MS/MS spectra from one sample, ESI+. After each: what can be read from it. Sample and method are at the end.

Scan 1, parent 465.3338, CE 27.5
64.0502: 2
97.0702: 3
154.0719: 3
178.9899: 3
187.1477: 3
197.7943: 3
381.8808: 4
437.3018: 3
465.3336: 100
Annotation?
No annotation.

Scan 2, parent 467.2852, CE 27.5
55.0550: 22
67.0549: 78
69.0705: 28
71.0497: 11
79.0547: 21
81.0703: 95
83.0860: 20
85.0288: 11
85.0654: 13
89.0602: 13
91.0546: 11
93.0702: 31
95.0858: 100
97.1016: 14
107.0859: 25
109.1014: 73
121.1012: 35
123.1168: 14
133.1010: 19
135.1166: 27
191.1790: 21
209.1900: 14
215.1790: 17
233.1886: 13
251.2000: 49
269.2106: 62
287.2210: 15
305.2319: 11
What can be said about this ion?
Ion C22H43O10+, likely [M+H]+ of C22H42O10; structure open. Class: Fatty Acyls.
Assigned peaks: 55.0550 C4H7+; 67.0549 C5H7+; 69.0705 C5H9+; 71.0497 C4H7O+; 79.0547 C6H7+; 81.0703 C6H9+; 83.0860 C6H11+; 85.0288 C4H5O2+; 85.0654 C5H9O+; 89.0602 C4H9O2+; 91.0546 C7H7+; 93.0702 C7H9+; 95.0858 C7H11+; 97.1016 C7H13+; 107.0859 C8H11+; 109.1014 C8H13+; 121.1012 C9H13+; 123.1168 C9H15+; 133.1010 C10H13+; 135.1166 C10H15+; 191.1790 C14H23+; 209.1900 C14H25O+; 215.1790 C16H23+; 251.2000 C16H27O2+; 269.2106 C16H29O3+; 287.2210 C16H31O4+; 305.2319 C16H33O5+

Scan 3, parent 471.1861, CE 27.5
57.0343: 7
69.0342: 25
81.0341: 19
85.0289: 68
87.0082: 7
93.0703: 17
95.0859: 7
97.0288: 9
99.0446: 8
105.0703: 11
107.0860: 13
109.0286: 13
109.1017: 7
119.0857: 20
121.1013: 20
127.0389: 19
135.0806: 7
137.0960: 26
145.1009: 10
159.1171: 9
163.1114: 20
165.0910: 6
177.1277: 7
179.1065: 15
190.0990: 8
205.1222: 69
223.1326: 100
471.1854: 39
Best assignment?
The ion is C22H31O11+.
Assigned peaks: 57.0343 C3H5O+; 69.0342 C4H5O+; 81.0341 C5H5O+; 85.0289 C4H5O2+; 87.0082 C3H3O3+; 93.0703 C7H9+; 95.0859 C7H11+; 97.0288 C5H5O2+; 99.0446 C5H7O2+; 105.0703 C8H9+; 107.0860 C8H11+; 109.0286 C6H5O2+; 109.1017 C8H13+; 119.0857 C9H11+; 121.1013 C9H13+; 127.0389 C6H7O3+; 135.0806 C9H11O+; 137.0960 C9H13O+; 145.1009 C11H13+; 159.1171 C12H15+; 163.1114 C11H15O+; 165.0910 C10H13O2+; 177.1277 C12H17O+; 179.1065 C11H15O2+; 205.1222 C13H17O2+; 223.1326 C13H19O3+; 471.1854 precursor

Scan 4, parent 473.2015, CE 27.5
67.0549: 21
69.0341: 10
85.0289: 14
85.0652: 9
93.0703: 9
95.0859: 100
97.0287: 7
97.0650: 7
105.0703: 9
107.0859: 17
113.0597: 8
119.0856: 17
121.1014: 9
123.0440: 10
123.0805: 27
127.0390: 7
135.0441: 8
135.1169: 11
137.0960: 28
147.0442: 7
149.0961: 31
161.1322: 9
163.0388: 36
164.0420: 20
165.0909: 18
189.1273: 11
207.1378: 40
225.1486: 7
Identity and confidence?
The ion is C22H33O11+.
Assigned peaks: 67.0549 C5H7+; 69.0341 C4H5O+; 85.0289 C4H5O2+; 85.0652 C5H9O+; 93.0703 C7H9+; 95.0859 C7H11+; 97.0287 C5H5O2+; 97.0650 C6H9O+; 105.0703 C8H9+; 107.0859 C8H11+; 113.0597 C6H9O2+; 119.0856 C9H11+; 121.1014 C9H13+; 123.0440 C7H7O2+; 123.0805 C8H11O+; 127.0390 C6H7O3+; 135.0441 C8H7O2+; 135.1169 C10H15+; 137.0960 C9H13O+; 147.0442 C9H7O2+; 149.0961 C10H13O+; 161.1322 C12H17+; 163.0388 C9H7O3+; 165.0909 C10H13O2+; 189.1273 C13H17O+; 207.1378 C13H19O2+; 225.1486 C13H21O3+

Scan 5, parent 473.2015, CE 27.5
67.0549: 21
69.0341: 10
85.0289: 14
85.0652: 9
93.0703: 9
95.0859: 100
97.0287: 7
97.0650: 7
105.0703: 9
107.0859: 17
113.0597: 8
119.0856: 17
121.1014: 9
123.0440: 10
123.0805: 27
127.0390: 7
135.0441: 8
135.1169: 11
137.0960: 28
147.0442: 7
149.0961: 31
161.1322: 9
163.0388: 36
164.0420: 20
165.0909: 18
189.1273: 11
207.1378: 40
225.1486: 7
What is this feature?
The ion is C22H33O11+.
Assigned peaks: 67.0549 C5H7+; 69.0341 C4H5O+; 85.0289 C4H5O2+; 85.0652 C5H9O+; 93.0703 C7H9+; 95.0859 C7H11+; 97.0287 C5H5O2+; 97.0650 C6H9O+; 105.0703 C8H9+; 107.0859 C8H11+; 113.0597 C6H9O2+; 119.0856 C9H11+; 121.1014 C9H13+; 123.0440 C7H7O2+; 123.0805 C8H11O+; 127.0390 C6H7O3+; 135.0441 C8H7O2+; 135.1169 C10H15+; 137.0960 C9H13O+; 147.0442 C9H7O2+; 149.0961 C10H13O+; 161.1322 C12H17+; 163.0388 C9H7O3+; 165.0909 C10H13O2+; 189.1273 C13H17O+; 207.1378 C13H19O2+; 225.1486 C13H21O3+

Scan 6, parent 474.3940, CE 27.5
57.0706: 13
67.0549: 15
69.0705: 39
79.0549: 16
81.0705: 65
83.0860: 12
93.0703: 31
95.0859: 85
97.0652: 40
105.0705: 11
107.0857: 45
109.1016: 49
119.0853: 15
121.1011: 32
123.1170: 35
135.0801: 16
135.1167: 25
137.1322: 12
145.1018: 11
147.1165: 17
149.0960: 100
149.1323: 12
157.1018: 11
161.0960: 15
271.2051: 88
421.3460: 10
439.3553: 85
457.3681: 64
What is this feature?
Ion C30H52NO3+, likely [M+NH4]+ of C30H48O3; structure open.
Assigned peaks: 57.0706 C4H9+; 67.0549 C5H7+; 69.0705 C5H9+; 79.0549 C6H7+; 81.0705 C6H9+; 83.0860 C6H11+; 93.0703 C7H9+; 95.0859 C7H11+; 97.0652 C6H9O+; 105.0705 C8H9+; 107.0857 C8H11+; 109.1016 C8H13+; 119.0853 C9H11+; 121.1011 C9H13+; 123.1170 C9H15+; 135.0801 C9H11O+; 135.1167 C10H15+; 137.1322 C10H17+; 145.1018 C11H13+; 147.1165 C11H15+; 149.0960 C10H13O+; 149.1323 C11H17+; 157.1018 C12H13+; 161.0960 C11H13O+; 271.2051 C19H27O+; 421.3460 C30H45O+ (2 H2O + NH3 lost); 457.3681 C30H49O3+ (NH3 lost)

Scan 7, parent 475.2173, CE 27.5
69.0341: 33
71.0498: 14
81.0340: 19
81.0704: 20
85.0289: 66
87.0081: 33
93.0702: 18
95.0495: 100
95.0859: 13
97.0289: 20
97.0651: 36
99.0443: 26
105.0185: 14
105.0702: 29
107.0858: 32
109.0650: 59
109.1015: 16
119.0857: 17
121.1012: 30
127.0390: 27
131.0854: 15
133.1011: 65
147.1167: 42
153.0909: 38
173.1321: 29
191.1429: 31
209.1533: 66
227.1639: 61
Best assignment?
The ion is C22H35O11+.
Assigned peaks: 69.0341 C4H5O+; 71.0498 C4H7O+; 81.0340 C5H5O+; 81.0704 C6H9+; 85.0289 C4H5O2+; 87.0081 C3H3O3+; 93.0702 C7H9+; 95.0495 C6H7O+; 95.0859 C7H11+; 97.0289 C5H5O2+; 97.0651 C6H9O+; 99.0443 C5H7O2+; 105.0185 C3H5O4+; 105.0702 C8H9+; 107.0858 C8H11+; 109.0650 C7H9O+; 109.1015 C8H13+; 119.0857 C9H11+; 121.1012 C9H13+; 127.0390 C6H7O3+; 131.0854 C10H11+; 133.1011 C10H13+; 147.1167 C11H15+; 153.0909 C9H13O2+; 173.1321 C13H17+; 191.1429 C13H19O+; 209.1533 C13H21O2+; 227.1639 C13H23O3+

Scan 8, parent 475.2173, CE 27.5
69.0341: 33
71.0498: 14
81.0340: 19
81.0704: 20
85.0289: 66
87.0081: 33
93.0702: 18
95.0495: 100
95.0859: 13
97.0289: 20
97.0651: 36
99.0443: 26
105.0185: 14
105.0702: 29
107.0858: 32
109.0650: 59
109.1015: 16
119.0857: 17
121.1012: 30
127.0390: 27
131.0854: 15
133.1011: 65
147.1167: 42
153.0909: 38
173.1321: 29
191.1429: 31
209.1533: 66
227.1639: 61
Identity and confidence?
The ion is C22H35O11+.
Assigned peaks: 69.0341 C4H5O+; 71.0498 C4H7O+; 81.0340 C5H5O+; 81.0704 C6H9+; 85.0289 C4H5O2+; 87.0081 C3H3O3+; 93.0702 C7H9+; 95.0495 C6H7O+; 95.0859 C7H11+; 97.0289 C5H5O2+; 97.0651 C6H9O+; 99.0443 C5H7O2+; 105.0185 C3H5O4+; 105.0702 C8H9+; 107.0858 C8H11+; 109.0650 C7H9O+; 109.1015 C8H13+; 119.0857 C9H11+; 121.1012 C9H13+; 127.0390 C6H7O3+; 131.0854 C10H11+; 133.1011 C10H13+; 147.1167 C11H15+; 153.0909 C9H13O2+; 173.1321 C13H17+; 191.1429 C13H19O+; 209.1533 C13H21O2+; 227.1639 C13H23O3+

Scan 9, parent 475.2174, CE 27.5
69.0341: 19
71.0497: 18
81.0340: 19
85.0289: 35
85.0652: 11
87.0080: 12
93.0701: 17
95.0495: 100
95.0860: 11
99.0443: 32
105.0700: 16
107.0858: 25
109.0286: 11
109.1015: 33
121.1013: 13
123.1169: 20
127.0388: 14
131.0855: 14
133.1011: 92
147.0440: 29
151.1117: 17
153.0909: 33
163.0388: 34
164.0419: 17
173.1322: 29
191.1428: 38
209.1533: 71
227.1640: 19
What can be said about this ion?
The ion is C22H35O11+.
Assigned peaks: 69.0341 C4H5O+; 71.0497 C4H7O+; 81.0340 C5H5O+; 85.0289 C4H5O2+; 85.0652 C5H9O+; 87.0080 C3H3O3+; 93.0701 C7H9+; 95.0495 C6H7O+; 95.0860 C7H11+; 99.0443 C5H7O2+; 105.0700 C8H9+; 107.0858 C8H11+; 109.0286 C6H5O2+; 109.1015 C8H13+; 121.1013 C9H13+; 123.1169 C9H15+; 127.0388 C6H7O3+; 131.0855 C10H11+; 133.1011 C10H13+; 147.0440 C9H7O2+; 151.1117 C10H15O+; 153.0909 C9H13O2+; 163.0388 C9H7O3+; 173.1322 C13H17+; 191.1428 C13H19O+; 209.1533 C13H21O2+; 227.1640 C13H23O3+

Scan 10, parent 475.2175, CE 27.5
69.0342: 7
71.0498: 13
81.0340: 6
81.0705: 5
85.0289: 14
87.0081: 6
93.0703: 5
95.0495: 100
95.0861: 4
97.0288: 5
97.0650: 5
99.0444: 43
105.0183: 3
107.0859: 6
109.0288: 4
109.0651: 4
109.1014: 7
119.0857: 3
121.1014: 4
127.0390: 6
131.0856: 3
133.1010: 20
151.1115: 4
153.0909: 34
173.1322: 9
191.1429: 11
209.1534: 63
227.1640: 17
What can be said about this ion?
The ion is C22H35O11+.
Assigned peaks: 69.0342 C4H5O+; 71.0498 C4H7O+; 81.0340 C5H5O+; 81.0705 C6H9+; 85.0289 C4H5O2+; 87.0081 C3H3O3+; 93.0703 C7H9+; 95.0495 C6H7O+; 97.0288 C5H5O2+; 97.0650 C6H9O+; 99.0444 C5H7O2+; 107.0859 C8H11+; 109.0288 C6H5O2+; 109.1014 C8H13+; 121.1014 C9H13+; 127.0390 C6H7O3+; 133.1010 C10H13+; 151.1115 C10H15O+; 153.0909 C9H13O2+; 173.1322 C13H17+; 191.1429 C13H19O+; 209.1534 C13H21O2+; 227.1640 C13H23O3+

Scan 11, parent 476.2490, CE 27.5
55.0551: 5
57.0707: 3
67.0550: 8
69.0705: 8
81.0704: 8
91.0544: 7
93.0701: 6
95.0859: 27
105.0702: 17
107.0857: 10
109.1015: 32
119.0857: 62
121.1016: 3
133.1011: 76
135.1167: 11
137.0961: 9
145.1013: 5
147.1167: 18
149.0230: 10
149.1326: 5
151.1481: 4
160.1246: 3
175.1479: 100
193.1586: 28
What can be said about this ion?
Ion C22H38NO10+, likely [M+NH4]+ of C22H34O10; structure open.
Assigned peaks: 55.0551 C4H7+; 67.0550 C5H7+; 69.0705 C5H9+; 81.0704 C6H9+; 91.0544 C7H7+; 93.0701 C7H9+; 95.0859 C7H11+; 105.0702 C8H9+; 107.0857 C8H11+; 109.1015 C8H13+; 119.0857 C9H11+; 133.1011 C10H13+; 135.1167 C10H15+; 137.0961 C9H13O+; 145.1013 C11H13+; 147.1167 C11H15+; 149.0230 C8H5O3+; 149.1326 C11H17+; 151.1481 C11H19+; 175.1479 C13H19+; 193.1586 C13H21O+
Chance of each structure for C22H34O10 [M+NH4]+: CC1=CC(=O)CC(C)(C)C1CCC(C)OC1OC(COC(=O)CC(=O)O)C(O)C(O)C1O, p=0.26; something else, p=0.74

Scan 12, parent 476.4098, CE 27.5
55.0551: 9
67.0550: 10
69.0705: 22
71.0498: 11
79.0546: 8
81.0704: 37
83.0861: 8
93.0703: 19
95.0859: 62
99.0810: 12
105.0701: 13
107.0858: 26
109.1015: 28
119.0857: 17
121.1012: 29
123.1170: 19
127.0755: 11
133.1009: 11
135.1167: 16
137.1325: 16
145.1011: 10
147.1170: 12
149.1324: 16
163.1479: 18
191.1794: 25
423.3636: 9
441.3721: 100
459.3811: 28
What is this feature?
The ion is C30H54NO3+.
Assigned peaks: 55.0551 C4H7+; 67.0550 C5H7+; 69.0705 C5H9+; 71.0498 C4H7O+; 79.0546 C6H7+; 81.0704 C6H9+; 83.0861 C6H11+; 93.0703 C7H9+; 95.0859 C7H11+; 99.0810 C6H11O+; 105.0701 C8H9+; 107.0858 C8H11+; 109.1015 C8H13+; 119.0857 C9H11+; 121.1012 C9H13+; 123.1170 C9H15+; 127.0755 C7H11O2+; 133.1009 C10H13+; 135.1167 C10H15+; 137.1325 C10H17+; 145.1011 C11H13+; 147.1170 C11H15+; 149.1324 C11H17+; 163.1479 C12H19+; 191.1794 C14H23+; 423.3636 C30H47O+ (2 H2O + NH3 lost); 441.3721 C30H49O2+ (H2O + NH3 lost)

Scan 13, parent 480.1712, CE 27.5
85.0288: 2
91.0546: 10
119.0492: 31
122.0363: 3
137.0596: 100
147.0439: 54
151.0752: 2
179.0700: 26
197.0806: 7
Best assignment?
Ion formula probably C19H30NO13+.
Assigned peaks: 91.0546 C7H7+; 119.0492 C8H7O+; 137.0596 C8H9O2+; 147.0439 C9H7O2+; 179.0700 C10H11O3+; 197.0806 C10H13O4+

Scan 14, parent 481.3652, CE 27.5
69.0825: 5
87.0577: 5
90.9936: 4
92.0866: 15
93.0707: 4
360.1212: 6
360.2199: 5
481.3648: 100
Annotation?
Not annotated.

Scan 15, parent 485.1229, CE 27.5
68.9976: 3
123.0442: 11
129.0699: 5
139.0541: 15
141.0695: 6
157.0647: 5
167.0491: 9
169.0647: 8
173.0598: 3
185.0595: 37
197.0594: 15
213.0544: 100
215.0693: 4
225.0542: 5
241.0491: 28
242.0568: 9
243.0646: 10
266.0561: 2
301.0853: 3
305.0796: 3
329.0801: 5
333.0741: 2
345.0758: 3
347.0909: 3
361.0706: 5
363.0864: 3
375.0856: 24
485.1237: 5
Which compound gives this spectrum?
Ion C28H21O8+, likely [M+H]+ of C28H20O8; structure open.
Assigned peaks: 123.0442 C7H7O2+; 129.0699 C10H9+; 139.0541 C11H7+; 141.0695 C11H9+; 157.0647 C11H9O+; 167.0491 C12H7O+; 169.0647 C12H9O+; 185.0595 C12H9O2+; 197.0594 C13H9O2+; 213.0544 C13H9O3+; 225.0542 C14H9O3+; 241.0491 C14H9O4+; 243.0646 C14H11O4+; 329.0801 C21H13O4+; 361.0706 C21H13O6+; 375.0856 C22H15O6+; 485.1237 precursor

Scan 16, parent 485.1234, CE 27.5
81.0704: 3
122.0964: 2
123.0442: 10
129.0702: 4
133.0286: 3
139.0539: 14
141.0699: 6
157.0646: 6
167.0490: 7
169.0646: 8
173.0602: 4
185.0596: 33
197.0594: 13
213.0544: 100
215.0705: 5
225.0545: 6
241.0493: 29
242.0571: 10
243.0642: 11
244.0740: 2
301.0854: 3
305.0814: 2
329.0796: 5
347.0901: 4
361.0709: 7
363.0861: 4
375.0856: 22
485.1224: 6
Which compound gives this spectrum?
Ion C28H21O8+, likely [M+H]+ of C28H20O8; structure open.
Assigned peaks: 123.0442 C7H7O2+; 139.0539 C11H7+; 141.0699 C11H9+; 157.0646 C11H9O+; 167.0490 C12H7O+; 169.0646 C12H9O+; 185.0596 C12H9O2+; 197.0594 C13H9O2+; 213.0544 C13H9O3+; 215.0705 C13H11O3+; 225.0545 C14H9O3+; 241.0493 C14H9O4+; 242.0571 C14H10O4+•; 361.0709 C21H13O6+; 363.0861 C21H15O6+; 375.0856 C22H15O6+; 485.1224 precursor

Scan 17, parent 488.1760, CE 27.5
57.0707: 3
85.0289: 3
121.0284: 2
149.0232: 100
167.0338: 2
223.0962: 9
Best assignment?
Ion C21H30NO12+, likely [M+NH4]+ of C21H26O12; structure open. Class: Carboxylic acids and derivatives.
Assigned peaks: 149.0232 C8H5O3+; 223.0962 C12H15O4+
Chance of each structure for C21H26O12 [M+NH4]+: CCCCOC(=O)c1ccccc1C(=O)OC1OC(COC(=O)CC(=O)O)C(O)C(O)C1O (in silico), p=0.17; something else, p=0.83

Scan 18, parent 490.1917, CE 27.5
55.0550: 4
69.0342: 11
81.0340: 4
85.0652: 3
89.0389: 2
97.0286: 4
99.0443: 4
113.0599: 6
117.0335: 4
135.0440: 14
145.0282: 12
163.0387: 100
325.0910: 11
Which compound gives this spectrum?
Ion C21H32NO12+, likely [M+NH4]+ of C21H28O12; structure open.
Assigned peaks: 69.0342 C4H5O+; 81.0340 C5H5O+; 113.0599 C6H9O2+; 117.0335 C8H5O+; 135.0440 C8H7O2+; 145.0282 C9H5O2+; 163.0387 C9H7O3+; 325.0910 C15H17O8+

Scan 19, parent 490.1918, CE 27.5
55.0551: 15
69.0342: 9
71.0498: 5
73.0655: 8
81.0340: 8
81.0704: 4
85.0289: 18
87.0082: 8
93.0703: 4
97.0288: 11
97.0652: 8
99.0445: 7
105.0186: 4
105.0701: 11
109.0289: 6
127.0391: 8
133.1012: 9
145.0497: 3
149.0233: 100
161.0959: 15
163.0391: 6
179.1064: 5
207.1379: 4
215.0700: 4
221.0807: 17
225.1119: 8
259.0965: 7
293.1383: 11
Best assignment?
Ion C21H32NO12+, likely [M+NH4]+ of C21H28O12; structure open.
Assigned peaks: 55.0551 C4H7+; 69.0342 C4H5O+; 71.0498 C4H7O+; 73.0655 C4H9O+; 81.0340 C5H5O+; 81.0704 C6H9+; 85.0289 C4H5O2+; 87.0082 C3H3O3+; 97.0288 C5H5O2+; 97.0652 C6H9O+; 99.0445 C5H7O2+; 105.0186 C3H5O4+; 105.0701 C8H9+; 109.0289 C6H5O2+; 127.0391 C6H7O3+; 133.1012 C10H13+; 149.0233 C8H5O3+; 161.0959 C11H13O+; 163.0391 C9H7O3+; 179.1064 C11H15O2+; 221.0807 C12H13O4+; 225.1119 C12H17O4+; 259.0965 C15H15O4+; 293.1383 C16H21O5+

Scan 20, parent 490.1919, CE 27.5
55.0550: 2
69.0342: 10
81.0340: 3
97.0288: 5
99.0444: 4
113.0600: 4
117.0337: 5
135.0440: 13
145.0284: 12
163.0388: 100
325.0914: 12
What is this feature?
Ion C21H32NO12+, likely [M+NH4]+ of C21H28O12; structure open.
Assigned peaks: 69.0342 C4H5O+; 97.0288 C5H5O2+; 113.0600 C6H9O2+; 117.0337 C8H5O+; 135.0440 C8H7O2+; 145.0284 C9H5O2+; 163.0388 C9H7O3+; 325.0914 C15H17O8+

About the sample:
Study organism: Alsophila spinulosa
Instrument: Q Exactive
Title: Reference metabolome of Alsophila spinulosa, several tissues, redundant spectra removed
